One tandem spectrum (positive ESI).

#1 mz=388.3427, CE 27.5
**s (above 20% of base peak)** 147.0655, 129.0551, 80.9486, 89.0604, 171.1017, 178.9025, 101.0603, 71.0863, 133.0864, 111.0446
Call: Composition C22H46NO4+; not identified further. Retention time: 27.5 min.
Peaks: 71.0863 C5H11+; 101.0603 C5H9O2+; 111.0446 C6H7O2+; 129.0551 C6H9O3+; 147.0655 C6H11O4+; 171.1017 C9H15O3+

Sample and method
Species: Homo sapiens
Acquired on: Thermo Q Exactive Orbitrap
Material: Adipocyte spheroids
Extract: hexane phase
Method: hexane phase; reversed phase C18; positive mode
Strain: TERT-hWA
Treatment: adipogenic differentiation cocktail
Time: day 0
Dataset: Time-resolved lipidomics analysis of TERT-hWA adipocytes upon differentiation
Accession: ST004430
